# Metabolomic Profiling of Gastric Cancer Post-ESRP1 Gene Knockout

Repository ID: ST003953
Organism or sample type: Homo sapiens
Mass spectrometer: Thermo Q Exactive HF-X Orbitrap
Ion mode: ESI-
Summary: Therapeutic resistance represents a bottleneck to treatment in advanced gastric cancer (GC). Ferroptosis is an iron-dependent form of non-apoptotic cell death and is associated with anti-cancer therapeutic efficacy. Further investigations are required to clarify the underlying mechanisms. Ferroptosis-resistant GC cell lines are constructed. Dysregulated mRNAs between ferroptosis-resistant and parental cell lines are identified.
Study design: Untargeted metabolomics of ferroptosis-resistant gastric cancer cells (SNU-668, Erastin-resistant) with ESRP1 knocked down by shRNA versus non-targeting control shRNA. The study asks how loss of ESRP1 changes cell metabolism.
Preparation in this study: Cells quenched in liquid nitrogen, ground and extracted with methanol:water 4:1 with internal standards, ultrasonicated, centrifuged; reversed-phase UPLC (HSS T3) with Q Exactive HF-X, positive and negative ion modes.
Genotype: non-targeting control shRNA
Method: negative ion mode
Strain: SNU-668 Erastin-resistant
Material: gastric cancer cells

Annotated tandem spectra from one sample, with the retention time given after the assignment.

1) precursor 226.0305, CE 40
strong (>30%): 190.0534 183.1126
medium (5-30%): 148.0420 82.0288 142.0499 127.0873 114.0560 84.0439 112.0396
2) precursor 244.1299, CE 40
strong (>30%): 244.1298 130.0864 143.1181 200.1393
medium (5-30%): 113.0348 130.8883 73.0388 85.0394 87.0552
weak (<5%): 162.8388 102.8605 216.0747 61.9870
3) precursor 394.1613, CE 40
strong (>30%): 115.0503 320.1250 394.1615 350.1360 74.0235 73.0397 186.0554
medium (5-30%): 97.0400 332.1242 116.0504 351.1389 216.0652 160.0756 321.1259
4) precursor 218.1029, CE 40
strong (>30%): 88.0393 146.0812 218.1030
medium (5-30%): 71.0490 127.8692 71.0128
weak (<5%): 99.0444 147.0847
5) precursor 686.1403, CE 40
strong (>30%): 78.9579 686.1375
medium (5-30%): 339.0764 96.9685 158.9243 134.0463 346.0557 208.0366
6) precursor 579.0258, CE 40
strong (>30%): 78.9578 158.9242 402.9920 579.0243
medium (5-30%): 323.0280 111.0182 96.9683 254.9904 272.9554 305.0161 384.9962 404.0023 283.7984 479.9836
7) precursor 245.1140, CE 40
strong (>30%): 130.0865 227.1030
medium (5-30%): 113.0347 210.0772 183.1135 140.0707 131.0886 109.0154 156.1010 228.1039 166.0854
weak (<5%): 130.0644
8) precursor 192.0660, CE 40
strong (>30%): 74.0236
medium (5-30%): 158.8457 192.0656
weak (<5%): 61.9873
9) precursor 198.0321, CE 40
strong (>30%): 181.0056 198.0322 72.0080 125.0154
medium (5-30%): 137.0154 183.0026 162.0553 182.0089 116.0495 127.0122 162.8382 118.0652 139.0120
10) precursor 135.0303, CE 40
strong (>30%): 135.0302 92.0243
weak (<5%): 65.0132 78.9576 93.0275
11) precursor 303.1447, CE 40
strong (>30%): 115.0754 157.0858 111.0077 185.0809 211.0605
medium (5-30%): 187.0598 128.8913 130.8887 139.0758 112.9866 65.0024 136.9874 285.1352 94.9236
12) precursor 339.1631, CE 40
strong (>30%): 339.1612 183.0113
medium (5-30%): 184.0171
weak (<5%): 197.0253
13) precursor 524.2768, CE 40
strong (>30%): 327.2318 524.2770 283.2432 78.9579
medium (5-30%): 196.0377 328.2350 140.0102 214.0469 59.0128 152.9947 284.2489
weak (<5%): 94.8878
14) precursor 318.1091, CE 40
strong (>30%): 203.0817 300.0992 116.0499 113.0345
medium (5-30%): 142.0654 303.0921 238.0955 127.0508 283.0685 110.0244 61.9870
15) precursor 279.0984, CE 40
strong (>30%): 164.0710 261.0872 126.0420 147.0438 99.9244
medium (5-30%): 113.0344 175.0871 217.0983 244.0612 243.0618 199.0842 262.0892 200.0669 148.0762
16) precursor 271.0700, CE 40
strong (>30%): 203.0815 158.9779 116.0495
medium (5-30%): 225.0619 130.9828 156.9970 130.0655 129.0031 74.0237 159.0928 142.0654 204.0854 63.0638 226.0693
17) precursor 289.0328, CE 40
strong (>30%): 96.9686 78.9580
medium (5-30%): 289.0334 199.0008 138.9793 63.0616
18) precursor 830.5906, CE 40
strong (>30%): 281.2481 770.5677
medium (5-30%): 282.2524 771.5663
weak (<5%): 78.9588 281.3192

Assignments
1 (226.0305): [M+Cl]- of C7H13NO3S: N-acetyl-dl-methionine, CSCCC(NC(C)=O)C(=O)O. Likely class: Carboxylic acids and derivatives. It comes off at 3.3 min.
Annotated peaks: 190.0534 C7H12NO3S-; 148.0420 C5H10NO2S- (piece *NC(CCSC)C(=O)O); 142.0499 C6H8NO3- (piece *CCC(NC(C)=O)C(=O)O); 114.0560 C5H8NO2-; 112.0396 C5H6NO2-; 84.0439 C4H6NO-; 82.0288 C4H4NO-
Ranked candidates for C7H13NO3S [M+Cl]-: N-acetyl-dl-methionine, CSCCC(NC(C)=O)C(=O)O: 0.98; something else: 0.02
2 (244.1299): Likely formula C10H19N3O4 ([M-H]-, ion C10H18N3O4-). Likely class: Carboxylic acids and derivatives. It comes off at 3.0 min.
Annotated peaks: 244.1298 C10H18N3O4- (precursor); 200.1393 C9H18N3O2-; 143.1181 C7H15N2O-; 130.0864 C6H12NO2-; 113.0348 C4H5N2O2-; 87.0552 C3H7N2O-; 85.0394 C3H5N2O-
Ranked candidates for C10H19N3O4 [M-H]-: Gly-Gly-Leu, CC(C)CC(NC(=O)CNC(=O)CN)C(=O)O: 0.10; Gly-Gly-Ile, CCC(C)C(NC(=O)CNC(=O)CN)C(=O)O: 0.04; something else: 0.86
3 (394.1613): Composition C18H24N3O7-; not identified further. Likely class: Polypeptides. It comes off at 4.0 min.
Annotated peaks: 394.1615 C18H24N3O7- (precursor); 320.1250 C17H20O6-•; 216.0652 C12H10NO3-; 186.0554 C11H8NO2-; 160.0756 C10H10NO-; 116.0504 C8H6N-; 115.0503 C4H7N2O2-; 97.0400 C4H5N2O-; 74.0235 C2H4NO2-; 73.0397 C2H5N2O-
4 (218.1029): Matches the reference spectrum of pantothenic acid. Formula C9H17NO5, ion [M-H]-, structure C(CNC(=O)C(O)C(C)(C)CO)C(=O)O. (Organooxygen compounds). It comes off at 2.8 min.
Annotated peaks: 218.1030 C9H16NO5- (precursor); 146.0812 C6H12NO3- (piece *NC(=O)C(O)C(C)(C)CO); 99.0444 C5H7O2-; 88.0393 C3H6NO2-; 71.0490 C4H7O- (piece *C(C)(C)CO); 71.0128 C3H3O2-
5 (686.1403): [M-H]- of C21H35N7O13P2S: 3'-Dephosphocoenzyme A, CC(C)(COP(=O)(O)OP(=O)(O)OCC1OC(n2cnc3c(N)ncnc32)C(O)C1O)C(O)C(=O)NCCC(=O)NCCS. Likely class: Purine nucleotides. It comes off at 3.0 min.
Annotated peaks: 686.1375 C21H34N7O13P2S- (precursor); 134.0463 C5H4N5- deprotonated adenine; 96.9685 H2O4P- dihydrogen phosphate; 78.9579 O3P- metaphosphate
Ranked candidates for C21H35N7O13P2S [M-H]-: 3'-Dephosphocoenzyme A, CC(C)(COP(=O)(O)OP(=O)(O)OCC1OC(n2cnc3c(N)ncnc32)C(O)C1O)C(O)C(=O)NCCC(=O)NCCS: 0.97; something else: 0.03
6 (579.0258): Composition C15H21N2O18P2-; not identified further. Likely class: Pyrimidine nucleotides. It comes off at 2.2 min.
Annotated peaks: 579.0243 C15H21N2O18P2- (precursor); 402.9920 C9H13N2O12P2-; 384.9962 C13H11N2O8P2-; 323.0280 C7H17O10P2-; 305.0161 C9H10N2O8P-; 254.9904 C6H8O9P-; 96.9683 H2O4P-; 78.9578 O3P-
7 (245.1140): Likely formula C10H18N2O5 ([M-H]-, ion C10H17N2O5-). Likely class: Carboxylic acids and derivatives. It comes off at 2.8 min.
Annotated peaks: 227.1030 C10H15N2O4-; 183.1135 C9H15N2O2-; 166.0854 C9H12NO2-; 156.1010 C8H14NO2-; 140.0707 C7H10NO2-; 130.0865 C6H12NO2-; 130.0644 C9H8N-; 113.0347 C4H5N2O2-
Ranked candidates for C10H18N2O5 [M-H]-: aspartylleucine, CC(C)CC(NC(=O)C(N)CC(=O)O)C(=O)O: 0.16; Asp-Ile, CCC(C)C(NC(=O)C(N)CC(=O)O)C(=O)O: 0.14; something else: 0.70
8 (192.0660): [M-H]- of C10H11NO3: Phenylacetylglycine, O=C(O)CNC(=O)Cc1ccccc1. Likely class: Carboxylic acids and derivatives. It comes off at 4.0 min.
Annotated peaks: 192.0656 C10H10NO3- (precursor); 74.0236 C2H4NO2- glycinate
Ranked candidates for C10H11NO3 [M-H]-: Phenylacetylglycine, O=C(O)CNC(=O)Cc1ccccc1: 0.97; something else: 0.03
9 (198.0321): Composition C9H9ClNO2-; not identified further. Likely class: Carboxylic acids and derivatives. It comes off at 3.3 min.
Annotated peaks: 198.0322 C9H9ClNO2- (precursor); 181.0056 C9H6ClO2-; 162.0553 C9H8NO2-; 137.0154 C8H6Cl-; 125.0154 C7H6Cl-; 118.0652 C8H8N-; 116.0495 C8H6N-; 72.0080 C2H2NO2-
10 (135.0303): Composition C5H3N4O-; not identified further. Likely class: Imidazopyrimidines. It comes off at 1.8 min.
Annotated peaks: 135.0302 C5H3N4O- (precursor); 92.0243 C4H2N3-; 65.0132 C3HN2-
11 (303.1447): Likely formula C14H24O7 ([M-H]-, ion C14H23O7-). Likely class: Carboxylic acids and derivatives. It comes off at 6.0 min.
Annotated peaks: 187.0598 C8H11O5-; 185.0809 C9H13O4-; 157.0858 C8H13O3-; 139.0758 C8H11O2-; 115.0754 C6H11O2-; 112.9866 C4HO4-; 111.0077 C5H3O3-; 65.0024 C4HO-
Ranked candidates for C14H24O7 [M-H]-: 1,3-Dibutyl citrate, CCCCOC(=O)CC(O)(CC(=O)OCCCC)C(=O)O: 0.38; CC(C)COC(=O)CC(O)(CC(=O)OCC(C)C)C(=O)O: 0.16; 5-butoxy-3-butoxycarbonyl-3-hydroxy-5-oxopentanoic acid, CCCCOC(=O)CC(O)(CC(=O)O)C(=O)OCCCC: 0.08; CC(C)(C)OC(=O)CC(O)(CC(=O)OC(C)(C)C)C(=O)O: 0.04; CCC(C)OC(=O)CC(O)(CC(=O)OC(C)CC)C(=O)O: 0.04; something else: 0.30
12 (339.1631): Likely formula C18H28O4S ([M-H]-, ion C18H27O4S-). Likely class: Benzene and substituted derivatives. It comes off at 6.0 min.
Annotated peaks: 339.1612 C18H27O4S- (precursor); 183.0113 C8H7O3S-
13 (524.2768): lysophosphatidylethanolamine; LPE 22:6; C27H44NO7P; [M-H]-. It comes off at 6.2 min.
Annotated peaks: 524.2770 C27H43NO7P- (precursor); 327.2318 C22H31O2-; 214.0469 C5H13NO6P-; 152.9947 C3H6O5P-; 140.0102 C2H7NO4P-; 78.9579 O3P-; 59.0128 C2H3O2-
14 (318.1091): Composition C15H16N3O5-; not identified further. Likely class: Carboxylic acids and derivatives. It comes off at 3.8 min.
Annotated peaks: 203.0817 C11H11N2O2-; 142.0654 C10H8N-; 127.0508 C5H7N2O2-; 116.0499 C8H6N-; 113.0345 C4H5N2O2-; 110.0244 C5H4NO2-
15 (279.0984): C13H16N2O5, [M-H]-: Asp-Phe or an isomer (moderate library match). NC(CC(=O)O)C(=O)NC(Cc1ccccc1)C(=O)O. Belongs to Organic acids and derivatives > Carboxylic acids and derivatives. It comes off at 3.3 min.
Annotated peaks: 261.0872 C13H13N2O4-; 200.0669 C9H12O5-•; 199.0842 C9H13NO4-•; 175.0871 C10H11N2O-; 164.0710 C9H10NO2-; 148.0762 C9H10NO-; 147.0438 C9H7O2-; 126.0420 C5H6N2O2-•; 113.0344 C4H5N2O2-
16 (271.0700): Composition C12H12N2NaO4-; not identified further. Another ion of the same compound would help confirm this. It comes off at 3.2 min.
Annotated peaks: 203.0815 C11H11N2O2-; 142.0654 C10H8N-; 130.0655 C9H8N-; 116.0495 C8H6N-; 74.0237 C2H4NO2-
17 (289.0328): Likely formula C7H15O10P ([M-H]-, ion C7H14O10P-). Likely class: Organooxygen compounds. It comes off at 2.0 min.
Annotated peaks: 289.0334 C7H14O10P- (precursor); 199.0008 C4H8O7P-; 138.9793 C2H4O5P-; 96.9686 H2O4P-; 78.9580 O3P-
Ranked candidates for C7H15O10P [M-H]-: O=CC(O)C(O)C(O)C(O)C(O)COP(=O)(O)O: 0.11; O=P(O)(O)OCC1OC(O)(CO)C(O)C(O)C1O: 0.06; something else: 0.83
18 (830.5906): Level 3: PC 18:1_18:1 | C44H84NO8P | [M+HCOO]-. It comes off at 6.2 min.
Annotated peaks: 770.5677 C43H81NO8P-; 281.3192 C20H41-; 78.9588 O3P-
